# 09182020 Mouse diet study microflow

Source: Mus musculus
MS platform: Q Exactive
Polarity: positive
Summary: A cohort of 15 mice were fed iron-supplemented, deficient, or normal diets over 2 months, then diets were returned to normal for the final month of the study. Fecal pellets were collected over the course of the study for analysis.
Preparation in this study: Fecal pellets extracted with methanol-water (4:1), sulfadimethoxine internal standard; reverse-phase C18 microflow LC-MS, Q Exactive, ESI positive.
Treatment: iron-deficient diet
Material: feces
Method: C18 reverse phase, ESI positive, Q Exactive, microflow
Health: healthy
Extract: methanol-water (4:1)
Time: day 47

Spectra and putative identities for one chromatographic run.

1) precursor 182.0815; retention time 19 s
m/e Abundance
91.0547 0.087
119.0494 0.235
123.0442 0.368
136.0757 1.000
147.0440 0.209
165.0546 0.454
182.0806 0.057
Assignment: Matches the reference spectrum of Tyrosine. Formula C9H11NO3, ion [M+H]+, structure NC(Cc1ccc(O)cc1)C(=O)O. Belongs to Organic acids and derivatives / Carboxylic acids and derivatives.
Peak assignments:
91.0547 C7H7+
119.0494 C8H7O+
123.0442 C7H7O2+
136.0757 C8H10NO+
147.0440 C9H7O2+
165.0546 C9H9O3+
182.0806 C9H12NO3+ precursor

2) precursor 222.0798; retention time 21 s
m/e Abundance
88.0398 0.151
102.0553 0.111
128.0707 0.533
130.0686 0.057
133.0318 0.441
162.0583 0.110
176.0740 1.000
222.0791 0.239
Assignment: The ion is C8H16NO4S+. Likely class: Carboxylic acids and derivatives.
Peak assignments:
88.0398 C3H6NO2+
102.0553 C4H8NO2+
128.0707 C6H10NO2+
130.0686 C6H12NS+
133.0318 C5H9O2S+
162.0583 C6H12NO2S+
176.0740 C7H14NO2S+
222.0791 C8H16NO4S+ precursor

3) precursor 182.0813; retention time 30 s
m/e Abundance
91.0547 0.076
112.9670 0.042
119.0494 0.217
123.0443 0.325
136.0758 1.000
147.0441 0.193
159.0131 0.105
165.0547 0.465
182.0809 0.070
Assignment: C9H11NO3, seen as [M+H]+. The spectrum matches Tyrosine, C(c1ccc(O)cc1)C(N)C(=O)O (MSI level 2). Class: Carboxylic acids and derivatives.
Peak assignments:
91.0547 C7H7+
119.0494 C8H7O+
123.0443 C7H7O2+
136.0758 C8H10NO+
147.0441 C9H7O2+
165.0547 C9H9O3+
182.0809 C9H12NO3+ precursor

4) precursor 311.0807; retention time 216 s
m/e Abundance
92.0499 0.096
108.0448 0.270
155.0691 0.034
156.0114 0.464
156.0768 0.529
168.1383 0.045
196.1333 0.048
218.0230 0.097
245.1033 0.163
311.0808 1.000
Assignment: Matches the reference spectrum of Sulfadimethoxine. Formula C12H14N4O4S, ion [M+H]+, structure c1(OC)cc(NS(=O)(=O)c2ccc(N)cc2)nc(OC)n1. Belongs to Benzenoids / Benzene and substituted derivatives.
Peak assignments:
92.0499 C6H6N+ (*c1ccc(N)cc1)
108.0448 C6H6NO+
156.0114 C6H6NO2S+ (*S(=O)(=O)c1ccc(N)cc1)
156.0768 C6H10N3O2+ (*Nc1cc(OC)nc(OC)n1)
218.0230 C6H8N3O4S+ (*S(=O)(=O)Nc1cc(OC)nc(OC)n1)
245.1033 C12H13N4O2+
311.0808 C12H15N4O4S+ precursor

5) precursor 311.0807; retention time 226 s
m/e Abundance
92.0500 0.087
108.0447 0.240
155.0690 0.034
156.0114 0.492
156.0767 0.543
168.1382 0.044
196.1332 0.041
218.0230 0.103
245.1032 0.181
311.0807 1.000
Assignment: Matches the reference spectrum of Sulfadimethoxine. Formula C12H14N4O4S, ion [M+H]+, structure COc1cc(NS(=O)(=O)c2ccc(N)cc2)nc(OC)n1. Class: Benzenoids / Benzene and substituted derivatives.
Peak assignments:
92.0500 C6H6N+ (*c1ccc(N)cc1)
108.0447 C6H6NO+
156.0114 C6H6NO2S+ (*S(=O)(=O)c1ccc(N)cc1)
156.0767 C6H10N3O2+ (*Nc1cc(OC)nc(OC)n1)
218.0230 C6H8N3O4S+ (*S(=O)(=O)Nc1cc(OC)nc(OC)n1)
245.1032 C12H13N4O2+
311.0807 C12H15N4O4S+ precursor

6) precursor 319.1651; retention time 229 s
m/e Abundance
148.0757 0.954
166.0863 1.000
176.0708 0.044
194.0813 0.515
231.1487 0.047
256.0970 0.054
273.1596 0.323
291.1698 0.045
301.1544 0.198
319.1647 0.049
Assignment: C17H23N2O4+; most likely C17H22N2O4 as [M+H]+. No structure assigned.
Peak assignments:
148.0757 C9H10NO+
166.0863 C9H12NO2+
176.0708 C10H10NO2+
194.0813 C10H12NO3+
231.1487 C14H19N2O+
256.0970 C15H14NO3+
273.1596 C16H21N2O2+
291.1698 C16H23N2O3+
301.1544 C17H21N2O3+
319.1647 C17H23N2O4+ precursor

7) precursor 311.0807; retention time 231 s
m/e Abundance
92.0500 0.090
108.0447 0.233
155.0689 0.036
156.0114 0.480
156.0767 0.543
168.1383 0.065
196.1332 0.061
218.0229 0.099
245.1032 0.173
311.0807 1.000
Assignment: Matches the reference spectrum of Sulfadimethoxine. Formula C12H14N4O4S, ion [M+H]+, structure COc1cc(NS(=O)(=O)c2ccc(N)cc2)nc(OC)n1. Compound class: Benzenoids / Benzene and substituted derivatives.
Peak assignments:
92.0500 C6H6N+ (*c1ccc(N)cc1)
108.0447 C6H6NO+
156.0114 C6H6NO2S+ (*S(=O)(=O)c1ccc(N)cc1)
156.0767 C6H10N3O2+ (*Nc1cc(OC)nc(OC)n1)
218.0229 C6H8N3O4S+ (*S(=O)(=O)Nc1cc(OC)nc(OC)n1)
245.1032 C12H13N4O2+
311.0807 C12H15N4O4S+ precursor

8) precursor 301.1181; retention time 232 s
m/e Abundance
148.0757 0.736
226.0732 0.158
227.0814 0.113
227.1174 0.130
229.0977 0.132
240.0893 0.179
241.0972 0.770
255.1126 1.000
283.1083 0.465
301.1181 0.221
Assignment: C16H17N2O4+; most likely C16H16N2O4 as [M+H]+. No structure assigned.
Structure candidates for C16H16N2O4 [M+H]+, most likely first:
C=CC1=C(C)C(=CC2=NC(=O)C(CCC(=O)O)=C2C)NC1=O (0.15)
not listed (0.85)
Peak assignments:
148.0757 C9H10NO+
226.0732 C13H10N2O2+•
227.0814 C13H11N2O2+
227.1174 C14H15N2O+
229.0977 C13H13N2O2+
240.0893 C14H12N2O2+•
241.0972 C14H13N2O2+
255.1126 C15H15N2O2+
283.1083 C16H15N2O3+
301.1181 C16H17N2O4+ precursor

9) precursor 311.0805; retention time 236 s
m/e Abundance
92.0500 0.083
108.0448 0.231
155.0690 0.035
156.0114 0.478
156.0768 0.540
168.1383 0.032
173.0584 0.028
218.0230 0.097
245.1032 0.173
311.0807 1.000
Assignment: [M+H]+, C12H14N4O4S, COc1cc(NS(=O)(=O)c2ccc(N)cc2)nc(OC)n1, Sulfadimethoxine [level 2]. Compound class: Benzenoids > Benzene and substituted derivatives.
Peak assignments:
92.0500 C6H6N+ (*c1ccc(N)cc1)
108.0448 C6H6NO+
156.0114 C6H6NO2S+ (*S(=O)(=O)c1ccc(N)cc1)
156.0768 C6H10N3O2+ (*Nc1cc(OC)nc(OC)n1)
218.0230 C6H8N3O4S+ (*S(=O)(=O)Nc1cc(OC)nc(OC)n1)
245.1032 C12H13N4O2+
311.0807 C12H15N4O4S+ precursor

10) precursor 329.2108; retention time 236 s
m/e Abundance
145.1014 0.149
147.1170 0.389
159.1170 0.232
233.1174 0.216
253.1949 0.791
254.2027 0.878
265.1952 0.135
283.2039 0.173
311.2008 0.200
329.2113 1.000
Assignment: The ion is C21H29O3+. Likely class: Steroids and steroid derivatives.
Peak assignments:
145.1014 C11H13+
147.1170 C11H15+
159.1170 C12H15+
233.1174 C14H17O3+
253.1949 C19H25+
254.2027 C19H26+•
265.1952 C20H25+
311.2008 C21H27O2+
329.2113 C21H29O3+ precursor

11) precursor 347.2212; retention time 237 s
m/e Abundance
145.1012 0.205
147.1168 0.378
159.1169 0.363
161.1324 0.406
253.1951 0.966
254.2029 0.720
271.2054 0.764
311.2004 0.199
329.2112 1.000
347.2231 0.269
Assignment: Level 3: related to the [M+H-H2O]+ ion of a known compound, CC1(C(=O)O)CCCC2(C)C1CCC13CC(CCC21)C1(CO)OC31, with +CH2O (+30.0106 Da). 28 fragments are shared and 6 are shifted. Ion formula C21H31O4+. The scaffold is a hypothesis.
Peak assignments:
145.1012 C11H13+
147.1168 C11H15+
159.1169 C12H15+
253.1951 C19H25+
254.2029 C19H26+•
271.2054 C19H27O+
311.2004 C21H27O2+
329.2112 C21H29O3+
347.2231 C21H31O4+ precursor

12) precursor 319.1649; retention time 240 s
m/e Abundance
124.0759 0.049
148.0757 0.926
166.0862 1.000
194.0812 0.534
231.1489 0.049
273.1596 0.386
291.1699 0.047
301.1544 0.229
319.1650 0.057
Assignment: C17H23N2O4+; most likely C17H22N2O4 as [M+H]+. No structure assigned.
Peak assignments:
124.0759 C7H10NO+
148.0757 C9H10NO+
166.0862 C9H12NO2+
194.0812 C10H12NO3+
231.1489 C14H19N2O+
273.1596 C16H21N2O2+
291.1699 C16H23N2O3+
301.1544 C17H21N2O3+
319.1650 C17H23N2O4+ precursor

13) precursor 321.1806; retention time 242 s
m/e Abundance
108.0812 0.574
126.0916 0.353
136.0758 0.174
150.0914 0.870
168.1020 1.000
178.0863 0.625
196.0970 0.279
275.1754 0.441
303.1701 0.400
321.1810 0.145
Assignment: C17H25N2O4+; most likely C17H24N2O4 as [M+H]+. No structure assigned.
Peak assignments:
108.0812 C7H10N+
126.0916 C7H12NO+
136.0758 C8H10NO+
150.0914 C9H12NO+
168.1020 C9H14NO2+
178.0863 C10H12NO2+
196.0970 C10H14NO3+
275.1754 C16H23N2O2+
303.1701 C17H23N2O3+
321.1810 C17H25N2O4+ precursor

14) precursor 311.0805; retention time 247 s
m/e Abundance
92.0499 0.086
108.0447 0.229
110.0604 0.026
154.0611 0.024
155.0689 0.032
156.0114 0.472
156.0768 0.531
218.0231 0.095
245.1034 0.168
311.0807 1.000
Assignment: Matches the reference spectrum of Sulfadimethoxine. Formula C12H14N4O4S, ion [M+H]+, structure COc1cc(NS(=O)(=O)c2ccc(N)cc2)nc(OC)n1. (Benzenoids / Benzene and substituted derivatives).
Peak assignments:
92.0499 C6H6N+ (*c1ccc(N)cc1)
108.0447 C6H6NO+
110.0604 C6H8NO+
154.0611 C6H8N3O2+ (*Nc1cc(OC)nc(OC)n1)
156.0114 C6H6NO2S+ (*S(=O)(=O)c1ccc(N)cc1)
156.0768 C6H10N3O2+ (*Nc1cc(OC)nc(OC)n1)
218.0231 C6H8N3O4S+ (*S(=O)(=O)Nc1cc(OC)nc(OC)n1)
245.1034 C12H13N4O2+
311.0807 C12H15N4O4S+ precursor

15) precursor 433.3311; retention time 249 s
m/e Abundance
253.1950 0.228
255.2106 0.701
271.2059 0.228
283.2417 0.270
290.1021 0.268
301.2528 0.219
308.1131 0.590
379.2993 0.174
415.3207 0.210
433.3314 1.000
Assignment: The ion is C27H45O4+.
Peak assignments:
255.2106 C19H27+
271.2059 C19H27O+
283.2417 C21H31+
301.2528 C21H33O+
379.2993 C27H39O+
415.3207 C27H43O3+
433.3314 C27H45O4+ precursor

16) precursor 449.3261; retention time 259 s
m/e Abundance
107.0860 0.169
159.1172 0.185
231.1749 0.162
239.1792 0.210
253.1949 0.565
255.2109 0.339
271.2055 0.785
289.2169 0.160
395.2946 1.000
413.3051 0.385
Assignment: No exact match. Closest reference: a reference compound, CC(CCC(O)CCO)C1CCC2C3C(O)CC4CC(O)CCC4(C)C3CC(O)C12C ([M+H-H2O]+ 421.3312), shifted by +27.9949 (+CO). (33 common, 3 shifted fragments) That gives C27H45O5+. Treat the relationship as a lead only.
Peak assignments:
107.0860 C8H11+
159.1172 C12H15+
239.1792 C18H23+
255.2109 C19H27+
271.2055 C19H27O+
395.2946 C27H39O2+
413.3051 C27H41O3+

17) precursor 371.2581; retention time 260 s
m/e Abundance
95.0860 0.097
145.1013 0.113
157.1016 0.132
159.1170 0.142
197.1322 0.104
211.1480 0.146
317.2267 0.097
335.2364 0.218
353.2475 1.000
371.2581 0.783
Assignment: The ion is C24H35O3+. Likely class: Steroids and steroid derivatives.
Peak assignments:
95.0860 C7H11+
145.1013 C11H13+
157.1016 C12H13+
159.1170 C12H15+
197.1322 C15H17+
211.1480 C16H19+
317.2267 C24H29+
335.2364 C24H31O+
353.2475 C24H33O2+
371.2581 C24H35O3+ precursor

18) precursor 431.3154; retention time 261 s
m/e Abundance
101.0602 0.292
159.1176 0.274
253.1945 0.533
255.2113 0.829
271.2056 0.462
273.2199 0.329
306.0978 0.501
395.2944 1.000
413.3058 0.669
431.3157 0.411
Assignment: The ion is C27H43O4+. Likely class: Steroids and steroid derivatives.
Peak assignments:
101.0602 C5H9O2+
159.1176 C12H15+
253.1945 C19H25+
255.2113 C19H27+
271.2056 C19H27O+
395.2944 C27H39O2+
413.3058 C27H41O3+
431.3157 C27H43O4+ precursor

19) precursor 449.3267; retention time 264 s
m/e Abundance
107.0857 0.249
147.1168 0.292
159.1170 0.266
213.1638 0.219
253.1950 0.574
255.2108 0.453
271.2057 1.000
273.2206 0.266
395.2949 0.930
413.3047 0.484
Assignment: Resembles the [M+H-H2O]+ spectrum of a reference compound (CC(CCC(O)CCO)C1CCC2C3C(O)CC4CC(O)CCC4(C)C3CC(O)C12C, m/z 421.3312); the precursor differs by +CO. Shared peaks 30, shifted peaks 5. That gives C27H45O5+. Treat the relationship as a lead only.
Peak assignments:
107.0857 C8H11+
147.1168 C11H15+
159.1170 C12H15+
213.1638 C16H21+
255.2108 C19H27+
271.2057 C19H27O+
395.2949 C27H39O2+
413.3047 C27H41O3+

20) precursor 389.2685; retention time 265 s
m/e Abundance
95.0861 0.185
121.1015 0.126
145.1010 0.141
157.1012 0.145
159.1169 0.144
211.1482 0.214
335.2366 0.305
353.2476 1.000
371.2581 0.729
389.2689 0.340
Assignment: The ion is C24H37O4+. Likely class: Steroids and steroid derivatives.
Peak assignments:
95.0861 C7H11+
121.1015 C9H13+
145.1010 C11H13+
157.1012 C12H13+
159.1169 C12H15+
211.1482 C16H19+
335.2366 C24H31O+
353.2476 C24H33O2+
371.2581 C24H35O3+
389.2689 C24H37O4+ precursor

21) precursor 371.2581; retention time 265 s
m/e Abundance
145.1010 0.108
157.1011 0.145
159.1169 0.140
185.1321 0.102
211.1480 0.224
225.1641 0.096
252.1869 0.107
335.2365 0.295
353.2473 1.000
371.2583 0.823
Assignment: The ion is C24H35O3+. Likely class: Steroids and steroid derivatives.
Peak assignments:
145.1010 C11H13+
157.1011 C12H13+
159.1169 C12H15+
185.1321 C14H17+
211.1480 C16H19+
225.1641 C17H21+
252.1869 C19H24+•
335.2365 C24H31O+
353.2473 C24H33O2+
371.2583 C24H35O3+ precursor

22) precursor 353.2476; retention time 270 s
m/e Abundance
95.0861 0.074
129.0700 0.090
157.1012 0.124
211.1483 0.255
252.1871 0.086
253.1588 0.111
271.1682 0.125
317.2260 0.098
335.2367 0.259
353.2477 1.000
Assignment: The ion is C24H33O2+. Likely class: Steroids and steroid derivatives. Possibly formed in the source.
Peak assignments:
95.0861 C7H11+
129.0700 C10H9+
157.1012 C12H13+
211.1483 C16H19+
252.1871 C19H24+•
253.1588 C18H21O+
317.2260 C24H29+
335.2367 C24H31O+
353.2477 C24H33O2+ precursor

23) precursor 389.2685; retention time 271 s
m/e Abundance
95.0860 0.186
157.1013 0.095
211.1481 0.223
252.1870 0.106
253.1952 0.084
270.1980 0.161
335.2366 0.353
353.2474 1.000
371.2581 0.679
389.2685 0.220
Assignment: The ion is C24H37O4+. Likely class: Steroids and steroid derivatives.
Peak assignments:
95.0860 C7H11+
157.1013 C12H13+
211.1481 C16H19+
252.1870 C19H24+•
253.1952 C19H25+
270.1980 C19H26O+•
335.2366 C24H31O+
353.2474 C24H33O2+
371.2581 C24H35O3+
389.2685 C24H37O4+ precursor

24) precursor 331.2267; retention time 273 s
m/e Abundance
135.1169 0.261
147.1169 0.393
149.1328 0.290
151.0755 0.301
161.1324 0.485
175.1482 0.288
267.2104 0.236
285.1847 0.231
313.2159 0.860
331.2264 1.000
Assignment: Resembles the [M+H-H2O]+ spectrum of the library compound (CC(CC(=O)O)C1CCC2C3CC(O)C4CC(O)CCC4(C)C3CCC12C, m/z 361.2737); the precursor differs by -C2H6. 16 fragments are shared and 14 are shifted. That gives C21H31O3+. The link is tentative.
Peak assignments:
135.1169 C10H15+
147.1169 C11H15+
149.1328 C11H17+
151.0755 C9H11O2+
161.1324 C12H17+
175.1482 C13H19+
313.2159 C21H29O2+
331.2264 C21H31O3+ precursor

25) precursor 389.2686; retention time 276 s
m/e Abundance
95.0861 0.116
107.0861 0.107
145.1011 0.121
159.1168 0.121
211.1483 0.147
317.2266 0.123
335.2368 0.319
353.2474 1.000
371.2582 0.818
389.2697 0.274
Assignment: The ion is C24H37O4+. Likely class: Steroids and steroid derivatives.
Peak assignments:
95.0861 C7H11+
107.0861 C8H11+
145.1011 C11H13+
159.1168 C12H15+
211.1483 C16H19+
317.2266 C24H29+
335.2368 C24H31O+
353.2474 C24H33O2+
371.2582 C24H35O3+
389.2697 C24H37O4+ precursor

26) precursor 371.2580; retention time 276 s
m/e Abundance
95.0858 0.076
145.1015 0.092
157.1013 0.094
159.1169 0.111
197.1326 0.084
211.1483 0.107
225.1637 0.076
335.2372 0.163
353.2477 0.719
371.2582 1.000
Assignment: The ion is C24H35O3+. Likely class: Steroids and steroid derivatives.
Peak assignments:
95.0858 C7H11+
145.1015 C11H13+
157.1013 C12H13+
159.1169 C12H15+
197.1326 C15H17+
211.1483 C16H19+
225.1637 C17H21+
335.2372 C24H31O+
353.2477 C24H33O2+
371.2582 C24H35O3+ precursor

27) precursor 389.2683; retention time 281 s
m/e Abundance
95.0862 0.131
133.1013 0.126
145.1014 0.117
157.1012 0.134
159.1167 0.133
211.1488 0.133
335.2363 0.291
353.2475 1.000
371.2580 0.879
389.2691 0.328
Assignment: The ion is C24H37O4+. Likely class: Steroids and steroid derivatives.
Peak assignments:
95.0862 C7H11+
133.1013 C10H13+
145.1014 C11H13+
157.1012 C12H13+
159.1167 C12H15+
211.1488 C16H19+
335.2363 C24H31O+
353.2475 C24H33O2+
371.2580 C24H35O3+
389.2691 C24H37O4+ precursor

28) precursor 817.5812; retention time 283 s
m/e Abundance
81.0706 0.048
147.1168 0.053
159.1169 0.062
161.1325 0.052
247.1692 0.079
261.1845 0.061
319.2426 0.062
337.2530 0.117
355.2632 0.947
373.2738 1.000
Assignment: The ion is C48H81O10+. Likely class: Steroids and steroid derivatives.
Structure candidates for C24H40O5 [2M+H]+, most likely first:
cholic acid, CC(CCC(=O)O)C1CCC2C3C(O)CC4CC(O)CCC4(C)C3CC(O)C12C (0.30)
not listed (0.70)
Peak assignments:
81.0706 C6H9+
147.1168 C11H15+
159.1169 C12H15+
161.1325 C12H17+
247.1692 C16H23O2+
261.1845 C17H25O2+
319.2426 C24H31+
337.2530 C24H33O+
355.2632 C24H35O2+
373.2738 C24H37O3+

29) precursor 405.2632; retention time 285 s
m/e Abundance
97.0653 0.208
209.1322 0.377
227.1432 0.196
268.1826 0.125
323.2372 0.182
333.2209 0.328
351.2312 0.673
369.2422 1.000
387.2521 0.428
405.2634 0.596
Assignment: C24H37O5+; most likely C24H36O5 as [M+H]+. No structure assigned. Likely class: Steroids and steroid derivatives.
Structure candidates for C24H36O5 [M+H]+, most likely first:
12alpha-hydroxy-3,7-diketocholanic acid, CC(CCC(=O)O)C1CCC2C3C(=O)CC4CC(=O)CCC4(C)C3CC(O)C12C (0.15)
3alpha,12alpha-Dihydroxy-6-oxo-5beta-chol-7-en-24-oic Acid, CC(CCC(=O)O)C1CCC2C3=CC(=O)C4CC(O)CCC4(C)C3CC(O)C21C (0.09)
6,7-diketolithocholic acid, CC(CCC(=O)O)C1CCC2C3C(=O)C(=O)C4CC(O)CCC4(C)C3CCC12C (0.04)
3alpha-Hydroxy-1,7-dioxo-5beta-cholan-24-oic Acid, CC(CCC(=O)O)C1CCC2C3C(=O)CC4CC(O)CC(=O)C4(C)C3CCC12C (0.04)
2beta,3beta-Dihydroxy-6-oxo-5alpha-chol-7-en-24-oic acid, CC(CCC(=O)O)C1CCC2C3=CC(=O)C4CC(O)C(O)CC4(C)C3CCC21C (0.03)
not listed (0.65)
Peak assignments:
97.0653 C6H9O+
209.1322 C16H17+
227.1432 C16H19O+
268.1826 C19H24O+•
323.2372 C23H31O+
333.2209 C24H29O+
351.2312 C24H31O2+
369.2422 C24H33O3+
387.2521 C24H35O4+
405.2634 C24H37O5+ precursor

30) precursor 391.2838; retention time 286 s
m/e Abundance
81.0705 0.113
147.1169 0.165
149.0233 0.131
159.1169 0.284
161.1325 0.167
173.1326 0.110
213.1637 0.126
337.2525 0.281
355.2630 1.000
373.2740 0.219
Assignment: C24H39O4+; most likely C24H38O4 as [M+H]+. No structure assigned. Likely class: Steroids and steroid derivatives.
Structure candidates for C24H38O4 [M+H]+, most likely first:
CC(CCC(=O)O)C1CCC2C3CC(=O)C4CC(O)CCC4(C)C3CCC12C (0.09)
3beta,7beta-Dihydroxychol-5-en-24-oic Acid, CC(CCC(=O)O)C1CCC2C3C(O)C=C4CC(O)CCC4(C)C3CCC12C (0.05)
not listed (0.86)
Peak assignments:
81.0705 C6H9+
147.1169 C11H15+
149.0233 C8H5O3+
159.1169 C12H15+
161.1325 C12H17+
173.1326 C13H17+
213.1637 C16H21+
337.2525 C24H33O+
355.2630 C24H35O2+
373.2740 C24H37O3+
